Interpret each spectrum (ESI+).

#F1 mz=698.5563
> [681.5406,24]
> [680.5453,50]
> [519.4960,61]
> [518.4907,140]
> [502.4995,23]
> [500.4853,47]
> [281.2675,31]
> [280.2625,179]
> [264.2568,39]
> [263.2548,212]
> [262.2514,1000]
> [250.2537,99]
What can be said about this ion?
C40H76NO8+; most likely C40H75NO8 as [M+H]+. No structure assigned. Likely class: Sphingolipids. Elutes at 9.7 min.

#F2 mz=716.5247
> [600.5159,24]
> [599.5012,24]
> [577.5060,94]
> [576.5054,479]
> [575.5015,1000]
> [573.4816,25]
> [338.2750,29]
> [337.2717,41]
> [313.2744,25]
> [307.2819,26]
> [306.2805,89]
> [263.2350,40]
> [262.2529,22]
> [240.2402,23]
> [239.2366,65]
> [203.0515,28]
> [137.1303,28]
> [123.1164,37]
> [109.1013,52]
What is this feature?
C39H75NO8P+; most likely C39H74NO8P as [M+H]+. No structure assigned. Likely class: Glycerophospholipids. Elutes at 9.7 min.

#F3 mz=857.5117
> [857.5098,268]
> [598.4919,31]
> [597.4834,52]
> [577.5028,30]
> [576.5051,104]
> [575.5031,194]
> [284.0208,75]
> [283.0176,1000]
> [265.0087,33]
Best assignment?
C43H79NaO13P+; most likely C43H79O13P as [M+Na]+. No structure assigned. Likely class: Glycerophospholipids. Elutes at 9.5 min.

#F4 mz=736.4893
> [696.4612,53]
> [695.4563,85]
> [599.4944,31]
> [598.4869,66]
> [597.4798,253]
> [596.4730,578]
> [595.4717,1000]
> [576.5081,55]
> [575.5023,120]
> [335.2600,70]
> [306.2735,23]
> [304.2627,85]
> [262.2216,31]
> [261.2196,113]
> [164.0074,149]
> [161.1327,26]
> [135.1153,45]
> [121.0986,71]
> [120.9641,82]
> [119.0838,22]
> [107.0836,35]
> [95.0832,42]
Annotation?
phosphatidylethanolamine; PE 36:6; C41H70NO8P; [M+H]+. Elutes at 9.2 min.

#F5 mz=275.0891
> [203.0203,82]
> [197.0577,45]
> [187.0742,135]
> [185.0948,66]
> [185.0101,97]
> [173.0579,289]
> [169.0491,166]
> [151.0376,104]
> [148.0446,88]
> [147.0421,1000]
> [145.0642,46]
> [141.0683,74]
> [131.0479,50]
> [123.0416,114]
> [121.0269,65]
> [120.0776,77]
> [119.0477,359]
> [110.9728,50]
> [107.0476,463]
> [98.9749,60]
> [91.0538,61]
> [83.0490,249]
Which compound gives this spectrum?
The ion is C15H15O5+. Elutes at 2.9 min.

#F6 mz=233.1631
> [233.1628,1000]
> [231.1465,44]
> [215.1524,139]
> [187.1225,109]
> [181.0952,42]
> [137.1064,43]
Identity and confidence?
C14H21N2O+; most likely C14H20N2O as [M+H]+. No structure assigned. Elutes at 3.0 min.
Ranked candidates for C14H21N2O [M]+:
Cc1[nH]c2ccc([N+](C)(C)C)cc2c1CCO: 0.13
none of these: 0.87

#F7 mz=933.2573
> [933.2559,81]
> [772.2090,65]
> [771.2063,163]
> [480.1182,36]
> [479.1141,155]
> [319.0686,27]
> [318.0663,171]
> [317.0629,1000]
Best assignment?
[M]+ of Petunidin-3-coumaroyl rutinoside-5-glucoside (C43H49O23); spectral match. COc1cc(-c2[o+]c3cc(O)cc(OC4OC(CO)C(O)C(O)C4O)c3cc2OC2OC(COC3OC(C)C(OC(=O)C=Cc4ccc(O)cc4)C(O)C3O)C(O)C(O)C2O)cc(O)c1O Regioisomers cannot be ruled out by MS2. (Flavonoids). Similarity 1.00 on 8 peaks. Elutes at 3.0 min.

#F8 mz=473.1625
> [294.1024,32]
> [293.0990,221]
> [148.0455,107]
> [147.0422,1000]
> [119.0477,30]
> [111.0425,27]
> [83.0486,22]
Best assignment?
C21H29O12+; most likely C21H28O12 as [M+H]+. No structure assigned. Elutes at 2.9 min.
Ranked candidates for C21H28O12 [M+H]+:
CC1OC(OCC2OC(O)C(O)C(O)C2O)C(O)C(O)C1OC(=O)C=Cc1ccc(O)cc1 (in silico): 0.10
CC1OC(OCC2OC(O)C(O)C(O)C2O)C(OC(=O)C=Cc2ccc(O)cc2)C(O)C1O (in silico): 0.05
none of these: 0.85

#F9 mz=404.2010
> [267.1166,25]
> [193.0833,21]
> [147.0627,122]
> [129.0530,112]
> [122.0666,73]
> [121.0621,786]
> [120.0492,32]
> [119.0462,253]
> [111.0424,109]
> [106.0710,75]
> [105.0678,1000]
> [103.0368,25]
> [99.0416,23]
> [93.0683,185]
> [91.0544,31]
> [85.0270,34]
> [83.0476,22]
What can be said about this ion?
C22H30NO6+; most likely C22H26O6 as [M+NH4]+. No structure assigned. Elutes at 5.3 min.
Ranked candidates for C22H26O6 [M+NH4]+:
Cc1ccc(C2OC3COC(c4ccc(C)cc4)OC3C(C(O)CO)O2)cc1: 0.47
Cc1ccc(C2OCC(C(O)C(O)C3COC(c4ccc(C)cc4)O3)O2)cc1: 0.09
Cc1ccccc1C1OC2COC(c3ccccc3C)OC2C(C(O)CO)O1: 0.04
Cc1ccc(C2OCC(C3OC(c4ccc(C)cc4)OC3C(O)CO)O2)cc1: 0.03
none of these: 0.37

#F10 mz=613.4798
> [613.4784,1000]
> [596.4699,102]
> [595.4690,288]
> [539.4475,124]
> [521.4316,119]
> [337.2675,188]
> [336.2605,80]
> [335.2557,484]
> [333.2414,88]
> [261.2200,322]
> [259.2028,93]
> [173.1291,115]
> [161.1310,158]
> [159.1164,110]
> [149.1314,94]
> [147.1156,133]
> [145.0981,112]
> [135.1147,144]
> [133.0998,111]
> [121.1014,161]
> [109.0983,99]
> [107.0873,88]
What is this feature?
C39H65O5+; most likely C39H64O5 as [M+H]+. No structure assigned. Likely class: Glycerolipids. Elutes at 9.1 min.

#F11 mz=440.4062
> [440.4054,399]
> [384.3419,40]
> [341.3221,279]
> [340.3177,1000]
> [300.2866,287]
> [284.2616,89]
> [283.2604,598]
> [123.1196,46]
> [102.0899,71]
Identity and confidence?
C27H54NO3+; most likely C27H53NO3 as [M+H]+. No structure assigned. Elutes at 7.3 min.
Ranked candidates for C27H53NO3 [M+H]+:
CCCCCCCCCCCCCCCC(=O)OCCN1C(C)(C)CC(O)CC1(C)C (in silico): 0.20
none of these: 0.80

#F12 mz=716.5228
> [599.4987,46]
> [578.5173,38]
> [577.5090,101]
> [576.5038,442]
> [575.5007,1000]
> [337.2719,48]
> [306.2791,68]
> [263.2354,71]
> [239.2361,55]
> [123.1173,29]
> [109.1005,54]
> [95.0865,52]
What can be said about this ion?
PE 34:2, C39H74NO8P, [M+H]+; phosphatidylethanolamine by its class-specific fragments. Elutes at 9.7 min.

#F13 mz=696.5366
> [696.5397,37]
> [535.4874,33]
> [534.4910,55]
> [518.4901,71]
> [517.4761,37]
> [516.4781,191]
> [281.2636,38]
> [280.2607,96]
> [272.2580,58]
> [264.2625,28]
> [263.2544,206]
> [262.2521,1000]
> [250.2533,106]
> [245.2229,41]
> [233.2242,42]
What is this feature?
C40H74NO8+; most likely C40H73NO8 as [M+H]+. No structure assigned. Likely class: Sphingolipids. Elutes at 9.5 min.

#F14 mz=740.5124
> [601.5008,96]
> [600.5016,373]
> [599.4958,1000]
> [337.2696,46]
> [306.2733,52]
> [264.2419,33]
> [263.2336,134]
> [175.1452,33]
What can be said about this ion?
The ion is C41H75NO8P+. Likely class: Glycerophospholipids. Elutes at 7.5 min.

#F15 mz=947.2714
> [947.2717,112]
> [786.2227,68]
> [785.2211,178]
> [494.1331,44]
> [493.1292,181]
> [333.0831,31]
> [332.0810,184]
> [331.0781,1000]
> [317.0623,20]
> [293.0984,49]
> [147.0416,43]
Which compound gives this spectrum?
The ion is C44H51O23+. Likely class: Flavonoids. Elutes at 3.3 min.

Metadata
Organism: Solanum tuberosum
Mass spectrometer: maXis
Study design: Metabolite profiling of potato samples, probably covering several varieties or preparations with three replicates each. The runs include blanks and standard mixes.
Preparation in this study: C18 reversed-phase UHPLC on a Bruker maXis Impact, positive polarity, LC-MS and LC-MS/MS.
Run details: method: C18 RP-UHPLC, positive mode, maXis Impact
Study: Food potato 2018
Tags: Food, potato
